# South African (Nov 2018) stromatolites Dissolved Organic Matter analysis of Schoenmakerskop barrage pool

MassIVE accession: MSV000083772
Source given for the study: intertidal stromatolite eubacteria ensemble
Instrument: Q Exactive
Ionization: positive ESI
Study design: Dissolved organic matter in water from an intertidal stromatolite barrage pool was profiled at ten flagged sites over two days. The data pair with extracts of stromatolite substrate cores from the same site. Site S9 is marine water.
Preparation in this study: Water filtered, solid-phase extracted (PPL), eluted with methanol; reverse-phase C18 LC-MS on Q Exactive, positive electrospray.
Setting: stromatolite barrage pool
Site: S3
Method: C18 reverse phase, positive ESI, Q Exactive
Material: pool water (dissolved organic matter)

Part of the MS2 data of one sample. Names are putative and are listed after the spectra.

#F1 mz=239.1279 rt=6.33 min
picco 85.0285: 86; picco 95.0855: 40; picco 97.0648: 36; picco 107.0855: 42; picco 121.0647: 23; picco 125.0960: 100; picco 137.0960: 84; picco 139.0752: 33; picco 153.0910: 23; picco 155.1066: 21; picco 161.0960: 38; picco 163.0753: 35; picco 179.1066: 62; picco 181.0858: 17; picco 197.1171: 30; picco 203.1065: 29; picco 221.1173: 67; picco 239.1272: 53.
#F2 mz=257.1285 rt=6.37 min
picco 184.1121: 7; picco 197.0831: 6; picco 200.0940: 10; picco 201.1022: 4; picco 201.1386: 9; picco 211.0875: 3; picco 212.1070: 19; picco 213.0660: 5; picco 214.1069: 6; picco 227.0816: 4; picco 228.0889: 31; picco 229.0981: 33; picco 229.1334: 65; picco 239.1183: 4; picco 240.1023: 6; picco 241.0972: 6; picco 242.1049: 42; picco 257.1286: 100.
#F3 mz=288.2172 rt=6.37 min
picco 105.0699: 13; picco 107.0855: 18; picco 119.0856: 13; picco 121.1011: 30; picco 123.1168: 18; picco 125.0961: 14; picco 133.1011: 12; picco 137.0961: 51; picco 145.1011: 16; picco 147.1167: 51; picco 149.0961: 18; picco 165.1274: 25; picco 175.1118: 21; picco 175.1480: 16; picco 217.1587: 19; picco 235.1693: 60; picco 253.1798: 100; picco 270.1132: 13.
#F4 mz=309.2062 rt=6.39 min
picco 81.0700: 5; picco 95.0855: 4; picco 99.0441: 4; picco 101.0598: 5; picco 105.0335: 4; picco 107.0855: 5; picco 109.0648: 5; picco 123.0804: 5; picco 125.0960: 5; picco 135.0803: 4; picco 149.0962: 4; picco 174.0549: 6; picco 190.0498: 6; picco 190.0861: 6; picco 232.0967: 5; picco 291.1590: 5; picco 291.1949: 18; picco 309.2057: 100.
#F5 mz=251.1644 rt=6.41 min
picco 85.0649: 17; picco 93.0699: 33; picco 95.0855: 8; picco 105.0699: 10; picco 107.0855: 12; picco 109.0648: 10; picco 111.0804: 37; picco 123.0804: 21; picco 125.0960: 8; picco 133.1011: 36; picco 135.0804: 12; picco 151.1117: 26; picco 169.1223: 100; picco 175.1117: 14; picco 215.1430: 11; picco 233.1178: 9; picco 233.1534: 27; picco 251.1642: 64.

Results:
F1 (239.1279): C13H19O4+; most likely C13H18O4 as [M+H]+. No structure assigned.
Annotated peaks: 85.0285 = C4H5O2+ | 95.0855 = C7H11+ | 97.0648 = C6H9O+ | 107.0855 = C8H11+ | 121.0647 = C8H9O+ | 125.0960 = C8H13O+ | 137.0960 = C9H13O+ | 139.0752 = C8H11O2+ | 153.0910 = C9H13O2+ | 155.1066 = C9H15O2+ | 161.0960 = C11H13O+ | 163.0753 = C10H11O2+ | 179.1066 = C11H15O2+ | 181.0858 = C10H13O3+ | 197.1171 = C11H17O3+ | 203.1065 = C13H15O2+ | 221.1173 = C13H17O3+ | 239.1272 = C13H19O4+ precursor
F2 (257.1285): The ion is C15H17N2O2+.
Annotated peaks: 184.1121 = C13H14N+ | 200.0940 = C12H12N2O+• | 201.1022 = C12H13N2O+ | 201.1386 = C13H17N2+ | 211.0875 = C13H11N2O+ | 212.1070 = C14H14NO+ | 213.0660 = C12H9N2O2+ | 227.0816 = C13H11N2O2+ | 228.0889 = C13H12N2O2+• | 229.0981 = C13H13N2O2+ | 229.1334 = C14H17N2O+ | 239.1183 = C15H15N2O+ | 240.1023 = C15H14NO2+ | 241.0972 = C14H13N2O2+ | 242.1049 = C14H14N2O2+• | 257.1286 = C15H17N2O2+ precursor
F3 (288.2172): C15H30NO4+; most likely C15H26O4 as [M+NH4]+. No structure assigned.
Annotated peaks: 105.0699 = C8H9+ | 107.0855 = C8H11+ | 119.0856 = C9H11+ | 123.1168 = C9H15+ | 125.0961 = C8H13O+ | 137.0961 = C9H13O+ | 145.1011 = C11H13+ | 147.1167 = C11H15+ | 149.0961 = C10H13O+ | 175.1118 = C12H15O+ | 175.1480 = C13H19+ | 217.1587 = C15H21O+ | 235.1693 = C15H23O2+ | 253.1798 = C15H25O3+
F4 (309.2062): The ion is C18H29O4+.
Annotated peaks: 81.0700 = C6H9+ | 95.0855 = C7H11+ | 99.0441 = C5H7O2+ | 101.0598 = C5H9O2+ | 105.0335 = C7H5O+ | 107.0855 = C8H11+ | 109.0648 = C7H9O+ | 125.0960 = C8H13O+ | 135.0803 = C9H11O+ | 149.0962 = C10H13O+ | 291.1949 = C18H27O3+ | 309.2057 = C18H29O4+ precursor
F5 (251.1644): The ion is C15H23O3+.
Annotated peaks: 85.0649 = C5H9O+ | 93.0699 = C7H9+ | 95.0855 = C7H11+ | 105.0699 = C8H9+ | 107.0855 = C8H11+ | 109.0648 = C7H9O+ | 111.0804 = C7H11O+ | 125.0960 = C8H13O+ | 135.0804 = C9H11O+ | 151.1117 = C10H15O+ | 169.1223 = C10H17O2+ | 175.1117 = C12H15O+ | 215.1430 = C15H19O+ | 233.1534 = C15H21O2+ | 251.1642 = C15H23O3+ precursor
